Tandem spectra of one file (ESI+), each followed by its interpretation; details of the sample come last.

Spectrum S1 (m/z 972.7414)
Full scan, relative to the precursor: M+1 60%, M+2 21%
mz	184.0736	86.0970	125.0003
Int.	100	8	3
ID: C58H103NO8P+; most likely C58H102NO8P as [M+H]+. No structure assigned. Likely class: Glycerophospholipids. Estimated probability 1.00. RT = 741 s.
Peak assignments: 184.0736 = C5H15NO4P+; 86.0970 = C5H12N+

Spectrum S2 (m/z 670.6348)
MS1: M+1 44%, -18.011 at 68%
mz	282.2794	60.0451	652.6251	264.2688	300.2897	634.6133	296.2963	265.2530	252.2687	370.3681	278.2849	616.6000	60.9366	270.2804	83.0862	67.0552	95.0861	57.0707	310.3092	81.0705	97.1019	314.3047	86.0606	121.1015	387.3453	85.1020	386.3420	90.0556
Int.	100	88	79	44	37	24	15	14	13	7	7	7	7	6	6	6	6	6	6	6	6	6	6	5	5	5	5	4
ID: C41H84NO5+; most likely C41H83NO5 as [M+H]+. No structure assigned. Likely class: Sphingolipids. Estimated probability 0.95. RT = 733 s.
Peak assignments: 652.6251 = C41H82NO4+; 296.2963 = C19H38NO+; 282.2794 = C18H36NO+; 278.2849 = C19H36N+; 270.2804 = C17H36NO+; 265.2530 = C18H33O+; 264.2688 = C18H34N+; 121.1015 = C9H13+; 97.1019 = C7H13+; 95.0861 = C7H11+; 90.0556 = C3H8NO2+; 86.0606 = C4H8NO+; 85.1020 = C6H13+; 83.0862 = C6H11+; 81.0705 = C6H9+; 67.0552 = C5H7+; 60.0451 = C2H6NO+; 57.0707 = C4H9+

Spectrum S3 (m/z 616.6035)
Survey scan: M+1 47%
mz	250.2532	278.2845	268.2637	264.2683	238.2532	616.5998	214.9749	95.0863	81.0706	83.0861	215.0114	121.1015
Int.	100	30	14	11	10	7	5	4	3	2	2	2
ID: Composition C41H78NO2+; not identified further. Likely class: Sphingolipids. Estimated probability 0.98. RT = 738 s.
Peak assignments: 616.5998 = C41H78NO2+ precursor; 278.2845 = C19H36N+; 268.2637 = C17H34NO+; 250.2532 = C17H32N+; 238.2532 = C16H32N+

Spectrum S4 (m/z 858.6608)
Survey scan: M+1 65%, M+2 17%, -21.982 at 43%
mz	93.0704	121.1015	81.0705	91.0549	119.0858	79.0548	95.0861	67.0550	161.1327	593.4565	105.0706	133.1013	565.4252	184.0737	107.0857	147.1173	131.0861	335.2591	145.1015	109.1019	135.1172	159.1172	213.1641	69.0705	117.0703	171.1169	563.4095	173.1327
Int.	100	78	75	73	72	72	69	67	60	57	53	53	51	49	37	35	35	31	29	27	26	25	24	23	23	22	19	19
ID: triacylglycerol; TG 52:11; C55H84O6; [M+NH4]+. RT = 728 s.
Peak assignments: 335.2591 = C21H35O3+; 213.1641 = C16H21+; 173.1327 = C13H17+; 171.1169 = C13H15+; 161.1327 = C12H17+; 159.1172 = C12H15+; 147.1173 = C11H15+; 145.1015 = C11H13+; 135.1172 = C10H15+; 133.1013 = C10H13+; 131.0861 = C10H11+; 121.1015 = C9H13+; 119.0858 = C9H11+; 117.0703 = C9H9+; 109.1019 = C8H13+; 107.0857 = C8H11+; 105.0706 = C8H9+; 95.0861 = C7H11+; 93.0704 = C7H9+; 91.0549 = C7H7+; 81.0705 = C6H9+; 79.0548 = C6H7+; 69.0705 = C5H9+; 67.0550 = C5H7+

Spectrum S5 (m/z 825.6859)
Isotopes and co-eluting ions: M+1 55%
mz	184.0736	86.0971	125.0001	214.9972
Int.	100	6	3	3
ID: Composition C48H94N2O6P+; not identified further. Estimated probability 0.99. RT = 738 s.
Peak assignments: 184.0736 = C5H15NO4P+; 86.0971 = C5H12N+

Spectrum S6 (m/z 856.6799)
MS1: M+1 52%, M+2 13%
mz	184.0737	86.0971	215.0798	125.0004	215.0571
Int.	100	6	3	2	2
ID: Composition C49H95NO8P+; not identified further. Likely class: Glycerophospholipids. Estimated probability 0.99. RT = 746 s.
Peak assignments: 184.0737 = C5H15NO4P+; 86.0971 = C5H12N+

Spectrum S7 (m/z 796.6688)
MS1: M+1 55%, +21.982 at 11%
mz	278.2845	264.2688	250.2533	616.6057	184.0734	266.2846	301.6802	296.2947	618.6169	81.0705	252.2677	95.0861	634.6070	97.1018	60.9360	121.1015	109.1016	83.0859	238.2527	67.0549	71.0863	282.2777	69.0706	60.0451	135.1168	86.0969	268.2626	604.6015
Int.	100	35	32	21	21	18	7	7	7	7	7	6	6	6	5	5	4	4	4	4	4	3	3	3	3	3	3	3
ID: hexosylceramide; HexCer 41:2;O2; C47H89NO8; [M+H]+. Sum composition; the individual chains are not resolved. RT = 742 s.
Peak assignments: 616.6057 = C41H78NO2+; 278.2845 = C19H36N+; 266.2846 = C18H36N+; 264.2688 = C18H34N+; 250.2533 = C17H32N+; 121.1015 = C9H13+; 97.1018 = C7H13+; 95.0861 = C7H11+; 81.0705 = C6H9+

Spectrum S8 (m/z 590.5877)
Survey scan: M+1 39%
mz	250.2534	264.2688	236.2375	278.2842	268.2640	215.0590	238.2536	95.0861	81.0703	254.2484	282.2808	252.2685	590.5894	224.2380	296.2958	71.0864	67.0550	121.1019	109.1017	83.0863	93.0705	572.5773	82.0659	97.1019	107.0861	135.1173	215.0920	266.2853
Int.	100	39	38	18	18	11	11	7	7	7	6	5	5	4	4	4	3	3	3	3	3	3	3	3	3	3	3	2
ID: Lipid: Cer 39:1;O2 (C39H77NO3, [M+H-H2O]+). RT = 746 s.
Peak assignments: 590.5894 = C39H76NO2+ precursor; 282.2808 = C18H36NO+; 268.2640 = C17H34NO+; 264.2688 = C18H34N+; 254.2484 = C16H32NO+; 250.2534 = C17H32N+; 238.2536 = C16H32N+; 236.2375 = C16H30N+; 224.2380 = C15H30N+; 95.0861 = C7H11+; 81.0703 = C6H9+

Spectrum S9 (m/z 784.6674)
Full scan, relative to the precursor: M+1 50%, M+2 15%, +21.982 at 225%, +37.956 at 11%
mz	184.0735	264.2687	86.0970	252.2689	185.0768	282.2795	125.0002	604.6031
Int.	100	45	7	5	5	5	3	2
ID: Head-group and chain ions give hexosylceramide: HexCer 18:1;O2/22:0, C46H89NO8, [M+H]+. RT = 740 s.
Peak assignments: 282.2795 = C18H36NO+; 252.2689 = C17H34N+

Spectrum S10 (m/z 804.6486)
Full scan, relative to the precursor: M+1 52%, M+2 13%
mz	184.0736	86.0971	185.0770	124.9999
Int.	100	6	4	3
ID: Level 3: PC 37:0 | C45H90NO8P | [M+H]+. Only the total of carbons and double bonds is known. RT = 743 s.
Peak assignments: 184.0736 = C5H15NO4P+; 86.0971 = C5H12N+

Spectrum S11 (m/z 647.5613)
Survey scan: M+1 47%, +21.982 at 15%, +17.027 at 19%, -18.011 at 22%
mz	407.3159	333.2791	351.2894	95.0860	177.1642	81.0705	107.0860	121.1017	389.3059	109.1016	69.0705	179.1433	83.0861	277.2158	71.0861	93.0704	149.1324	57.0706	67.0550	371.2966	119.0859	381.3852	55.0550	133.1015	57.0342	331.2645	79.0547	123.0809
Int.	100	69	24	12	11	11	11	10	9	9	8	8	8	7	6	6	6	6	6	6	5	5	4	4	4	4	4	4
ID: Ion C41H75O5+; neutral C41H74O5, RDBE 5; structure open. RT = 736 s.
Peak assignments: 407.3159 = C25H43O4+; 389.3059 = C25H41O3+; 333.2791 = C22H37O2+; 179.1433 = C12H19O+; 177.1642 = C13H21+; 149.1324 = C11H17+; 133.1015 = C10H13+; 121.1017 = C9H13+; 119.0859 = C9H11+; 109.1016 = C8H13+; 107.0860 = C8H11+; 95.0860 = C7H11+; 93.0704 = C7H9+; 83.0861 = C6H11+; 81.0705 = C6H9+; 71.0861 = C5H11+; 69.0705 = C5H9+; 67.0550 = C5H7+; 57.0706 = C4H9+; 57.0342 = C3H5O+; 55.0550 = C4H7+

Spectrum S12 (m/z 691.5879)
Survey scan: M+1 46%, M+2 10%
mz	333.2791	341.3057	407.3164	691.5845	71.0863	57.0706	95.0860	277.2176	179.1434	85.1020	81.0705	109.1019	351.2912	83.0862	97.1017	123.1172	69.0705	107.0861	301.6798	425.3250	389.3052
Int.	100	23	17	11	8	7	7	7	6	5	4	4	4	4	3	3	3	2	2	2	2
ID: C43H79O6+; most likely C43H78O6 as [M+H]+. No structure assigned. Estimated probability 0.91. RT = 746 s.
Peak assignments: 691.5845 = C43H79O6+ precursor; 407.3164 = C25H43O4+; 341.3057 = C21H41O3+; 333.2791 = C22H37O2+; 277.2176 = C18H29O2+; 179.1434 = C12H19O+; 95.0860 = C7H11+; 85.1020 = C6H13+; 81.0705 = C6H9+; 71.0863 = C5H11+; 57.0706 = C4H9+

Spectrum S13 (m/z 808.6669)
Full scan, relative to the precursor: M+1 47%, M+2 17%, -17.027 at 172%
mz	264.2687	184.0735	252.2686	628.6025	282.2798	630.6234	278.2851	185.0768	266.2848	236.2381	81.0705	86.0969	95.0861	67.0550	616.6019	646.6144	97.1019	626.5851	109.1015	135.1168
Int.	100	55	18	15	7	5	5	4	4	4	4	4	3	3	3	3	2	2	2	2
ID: hexosylceramide; HexCer 18:1;O2/24:2; C48H89NO8; [M+H]+. RT = 727 s.
Peak assignments: 630.6234 = C42H80NO2+; 282.2798 = C18H36NO+; 278.2851 = C19H36N+

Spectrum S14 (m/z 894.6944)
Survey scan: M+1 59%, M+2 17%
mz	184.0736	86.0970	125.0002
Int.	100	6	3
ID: C52H97NO8P+; most likely C52H96NO8P as [M+H]+. No structure assigned. Likely class: Glycerophospholipids. Estimated probability 0.99. RT = 728 s.
Peak assignments: 184.0736 = C5H15NO4P+; 86.0970 = C5H12N+

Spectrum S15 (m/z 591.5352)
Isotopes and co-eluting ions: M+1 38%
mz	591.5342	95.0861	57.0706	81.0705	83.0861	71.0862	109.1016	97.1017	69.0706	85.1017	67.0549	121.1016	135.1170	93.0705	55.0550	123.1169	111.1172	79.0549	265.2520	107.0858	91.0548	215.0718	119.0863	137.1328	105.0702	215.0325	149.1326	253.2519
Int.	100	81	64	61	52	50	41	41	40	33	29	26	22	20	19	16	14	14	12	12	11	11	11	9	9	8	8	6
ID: C38H71O4+; most likely C38H72O5 as [M+H-H2O]+. No structure assigned. Likely class: Glycerolipids. Estimated probability 0.96. RT = 736 s.
Peak assignments: 591.5342 = C38H71O4+ precursor; 149.1326 = C11H17+; 137.1328 = C10H17+; 135.1170 = C10H15+; 123.1169 = C9H15+; 121.1016 = C9H13+; 119.0863 = C9H11+; 111.1172 = C8H15+; 109.1016 = C8H13+; 107.0858 = C8H11+; 105.0702 = C8H9+; 97.1017 = C7H13+; 95.0861 = C7H11+; 93.0705 = C7H9+; 91.0548 = C7H7+; 85.1017 = C6H13+; 83.0861 = C6H11+; 81.0705 = C6H9+; 79.0549 = C6H7+; 71.0862 = C5H11+; 69.0706 = C5H9+; 67.0549 = C5H7+; 57.0706 = C4H9+; 55.0550 = C4H7+

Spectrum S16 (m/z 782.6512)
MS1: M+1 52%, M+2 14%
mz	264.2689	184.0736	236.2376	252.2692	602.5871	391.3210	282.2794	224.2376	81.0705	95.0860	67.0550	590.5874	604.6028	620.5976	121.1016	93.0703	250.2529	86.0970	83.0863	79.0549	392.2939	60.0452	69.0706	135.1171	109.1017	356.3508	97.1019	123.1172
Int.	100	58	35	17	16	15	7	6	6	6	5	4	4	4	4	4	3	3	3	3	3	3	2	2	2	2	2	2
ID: Fragments are those of a hexosylceramide. Mass fits HexCer 40:2;O2, C46H87NO8, as [M+H]+. Sum composition; the individual chains are not resolved. RT = 728 s.
Peak assignments: 391.3210 = C25H43O3+; 282.2794 = C18H36NO+; 264.2689 = C18H34N+; 252.2692 = C17H34N+; 236.2376 = C16H30N+; 224.2376 = C15H30N+; 95.0860 = C7H11+; 81.0705 = C6H9+; 67.0550 = C5H7+

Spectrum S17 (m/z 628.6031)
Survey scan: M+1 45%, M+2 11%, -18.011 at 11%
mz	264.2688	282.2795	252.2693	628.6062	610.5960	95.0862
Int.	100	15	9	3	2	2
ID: [M+H-H2O]+ of Cer 18:1;O2/24:2, C42H79NO3 (rule-based lipid annotation). RT = 729 s.
Peak assignments: 628.6062 = C42H78NO2+ precursor; 282.2795 = C18H36NO+; 264.2688 = C18H34N+; 252.2693 = C17H34N+

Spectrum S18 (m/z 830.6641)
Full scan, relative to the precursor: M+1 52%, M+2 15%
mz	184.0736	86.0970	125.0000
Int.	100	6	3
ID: Composition C47H93NO8P+; not identified further. Likely class: Glycerophospholipids. Estimated probability 1.00. RT = 742 s.
Peak assignments: 184.0736 = C5H15NO4P+; 86.0970 = C5H12N+

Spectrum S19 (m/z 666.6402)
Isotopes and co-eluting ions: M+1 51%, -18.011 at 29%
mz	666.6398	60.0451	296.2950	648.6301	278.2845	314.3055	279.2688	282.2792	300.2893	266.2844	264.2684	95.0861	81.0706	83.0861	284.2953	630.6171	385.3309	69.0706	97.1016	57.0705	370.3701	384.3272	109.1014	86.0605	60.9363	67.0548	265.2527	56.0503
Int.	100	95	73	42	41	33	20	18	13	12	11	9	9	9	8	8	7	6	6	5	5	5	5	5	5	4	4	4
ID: Composition C42H84NO4+; not identified further. Estimated probability 1.00. RT = 740 s.
Peak assignments: 666.6398 = C42H84NO4+ precursor; 648.6301 = C42H82NO3+; 370.3701 = C23H48NO2+; 296.2950 = C19H38NO+; 284.2953 = C18H38NO+; 279.2688 = C19H35O+; 278.2845 = C19H36N+; 266.2844 = C18H36N+; 109.1014 = C8H13+; 97.1016 = C7H13+; 95.0861 = C7H11+; 86.0605 = C4H8NO+; 83.0861 = C6H11+; 81.0706 = C6H9+; 69.0706 = C5H9+; 67.0548 = C5H7+; 60.0451 = C2H6NO+; 57.0705 = C4H9+; 56.0503 = C3H6N+

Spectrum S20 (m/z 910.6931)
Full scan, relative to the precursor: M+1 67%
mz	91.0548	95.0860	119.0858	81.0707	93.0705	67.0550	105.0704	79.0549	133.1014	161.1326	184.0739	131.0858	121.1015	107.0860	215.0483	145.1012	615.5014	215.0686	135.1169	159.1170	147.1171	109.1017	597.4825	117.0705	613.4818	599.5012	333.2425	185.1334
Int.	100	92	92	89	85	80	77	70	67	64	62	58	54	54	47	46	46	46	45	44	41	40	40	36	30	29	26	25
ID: Tentative: TG 56:13 (C59H88O6, [M+NH4]+). Belongs to triacylglycerol. RT = 743 s.
Peak assignments: 185.1334 = C14H17+; 161.1326 = C12H17+; 159.1170 = C12H15+; 147.1171 = C11H15+; 145.1012 = C11H13+; 135.1169 = C10H15+; 133.1014 = C10H13+; 131.0858 = C10H11+; 121.1015 = C9H13+; 119.0858 = C9H11+; 117.0705 = C9H9+; 109.1017 = C8H13+; 107.0860 = C8H11+; 105.0704 = C8H9+; 95.0860 = C7H11+; 93.0705 = C7H9+; 91.0548 = C7H7+; 81.0707 = C6H9+; 79.0549 = C6H7+; 67.0550 = C5H7+

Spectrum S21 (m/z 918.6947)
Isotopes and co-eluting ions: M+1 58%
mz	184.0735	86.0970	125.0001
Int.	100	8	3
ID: C54H97NO8P+; most likely C54H96NO8P as [M+H]+. No structure assigned. Likely class: Glycerophospholipids. Estimated probability 1.00. RT = 742 s.
Peak assignments: 184.0735 = C5H15NO4P+; 86.0970 = C5H12N+

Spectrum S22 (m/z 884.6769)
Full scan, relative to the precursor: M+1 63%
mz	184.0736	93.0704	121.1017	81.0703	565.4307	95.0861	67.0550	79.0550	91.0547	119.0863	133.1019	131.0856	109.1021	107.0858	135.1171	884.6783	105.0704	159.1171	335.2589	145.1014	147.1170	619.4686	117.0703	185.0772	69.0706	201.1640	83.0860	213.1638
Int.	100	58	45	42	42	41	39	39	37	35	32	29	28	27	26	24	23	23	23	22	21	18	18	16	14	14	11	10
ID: Level 4: C57H90NO6+. RT = 743 s.
Peak assignments: 884.6783 = C57H90NO6+ precursor; 565.4307 = C40H55NO+•; 335.2589 = C21H35O3+; 213.1638 = C16H21+; 201.1640 = C15H21+; 184.0736 = C9H12O4+•; 159.1171 = C12H15+; 147.1170 = C11H15+; 145.1014 = C11H13+; 135.1171 = C10H15+; 133.1019 = C10H13+; 131.0856 = C10H11+; 121.1017 = C9H13+; 119.0863 = C9H11+; 117.0703 = C9H9+; 109.1021 = C8H13+; 107.0858 = C8H11+; 105.0704 = C8H9+; 95.0861 = C7H11+; 93.0704 = C7H9+; 91.0547 = C7H7+; 83.0860 = C6H11+; 81.0703 = C6H9+; 79.0550 = C6H7+; 69.0706 = C5H9+; 67.0550 = C5H7+

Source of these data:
Sample origin: Danio rerio
Instrument: Thermo Q Exactive HF-X Orbitrap
Study design: Lipidomics of skeletal muscle from zebrafish lacking Tango2, a gene mutated in human episodic rhabdomyolysis, compared with wild-type siblings. The study asks how Tango2 deficiency alters glycerolipid composition at the basal state.
Time: 4 weeks
Method: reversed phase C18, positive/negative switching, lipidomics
Genotype: tango2 mutant
Material: muscle
This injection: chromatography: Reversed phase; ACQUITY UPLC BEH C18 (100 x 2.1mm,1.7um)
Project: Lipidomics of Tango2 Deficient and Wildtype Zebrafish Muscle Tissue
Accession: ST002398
